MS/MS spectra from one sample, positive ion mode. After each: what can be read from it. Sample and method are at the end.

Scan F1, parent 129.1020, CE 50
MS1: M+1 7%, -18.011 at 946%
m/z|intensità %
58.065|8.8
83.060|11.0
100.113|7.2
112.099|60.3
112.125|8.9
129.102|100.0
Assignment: The ion is C6H13N2O+. Estimated probability 0.98. Retention time: 641 s.
Peak formulas, by exact mass: 58.065 C3H8N+ loss of C3H5NO | 83.060 C4H7N2+ loss of C2H6O | 129.102 precursor
Chance of each structure: 4-hydroxy-1,5-dimethyl-2,3-dihydropyrazine, CC1=CN(C)CCN1O as [M+H]+: 0.15 | 3-ethyl-1-methyl-4,5-dihydroimidazol-1-ium-4-ol, CCN1C=[N+](C)CC1O as [M]+: 0.05 | 1-ethyl-3-methyl-4,5-dihydroimidazol-1-ium-4-ol, CC[N+]1=CN(C)C(O)C1 as [M]+: 0.05 | not listed: 0.75

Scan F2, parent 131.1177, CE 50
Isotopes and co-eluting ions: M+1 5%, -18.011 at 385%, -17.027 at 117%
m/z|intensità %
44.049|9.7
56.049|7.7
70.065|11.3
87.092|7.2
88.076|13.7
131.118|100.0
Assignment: The ion is C6H15N2O+. Estimated probability 1.00. Retention time: 641 s.
Peak formulas, by exact mass: 44.049 C2H6N+ loss of C4H9NO | 56.049 C3H6N+ loss of C3H9NO | 70.065 C4H8N+ loss of C2H7NO | 87.092 C4H11N2+ loss of C2H4O | 88.076 C4H10NO+ loss of C2H5N | 131.118 precursor

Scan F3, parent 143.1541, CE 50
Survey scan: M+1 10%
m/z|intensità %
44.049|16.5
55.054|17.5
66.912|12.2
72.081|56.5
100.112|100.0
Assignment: The ion is C8H19N2+. Estimated probability 1.00. Retention time: 641 s.
Peak formulas, by exact mass: 44.049 C2H6N+ loss of C6H13N | 55.054 C4H7+ loss of C4H12N2 | 72.081 C4H10N+ loss of C4H9N | 100.112 C6H14N+ loss of C2H5N

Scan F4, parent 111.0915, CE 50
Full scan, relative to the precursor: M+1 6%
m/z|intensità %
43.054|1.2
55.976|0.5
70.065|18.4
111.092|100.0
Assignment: The ion is C6H11N2+. Estimated probability 0.99. Retention time: 642 s.
Peak formulas, by exact mass: 43.054 C3H7+ loss of C3H4N2 | 70.065 C4H8N+ loss of C2H3N | 111.092 precursor

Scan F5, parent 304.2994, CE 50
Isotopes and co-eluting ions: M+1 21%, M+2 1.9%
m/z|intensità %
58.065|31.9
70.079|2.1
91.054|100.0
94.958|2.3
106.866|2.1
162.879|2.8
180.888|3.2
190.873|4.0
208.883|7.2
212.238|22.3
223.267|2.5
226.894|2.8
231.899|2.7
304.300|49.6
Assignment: [M]+ of C21H38N: Benzododecinium, CCCCCCCCCCCC[N+](C)(C)Cc1ccccc1, or an isomer much like it. Class: Benzene and substituted derivatives. Estimated probability 0.96. Retention time: 642 s.
Peak formulas, by exact mass: 58.065 C3H8N+ | 91.054 C7H7+ | 212.238 C14H30N+ loss of C7H8 | 304.300 precursor
Chance of each structure for C21H38N [M]+: Benzododecinium, CCCCCCCCCCCC[N+](C)(C)Cc1ccccc1: 0.96 | not listed: 0.04

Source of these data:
Species: Homo sapiens (uninfected)
Mass spectrometer: Thermo Orbitrap Exploris 240
Sample metadata: time: 8 h; health: uninfected; material: red blood cells; dose: 41 µM; chromatography: HILIC; Atlantis Premier BEH Z-HILIC (100 x 2.1mm, 1.7um)
Dataset: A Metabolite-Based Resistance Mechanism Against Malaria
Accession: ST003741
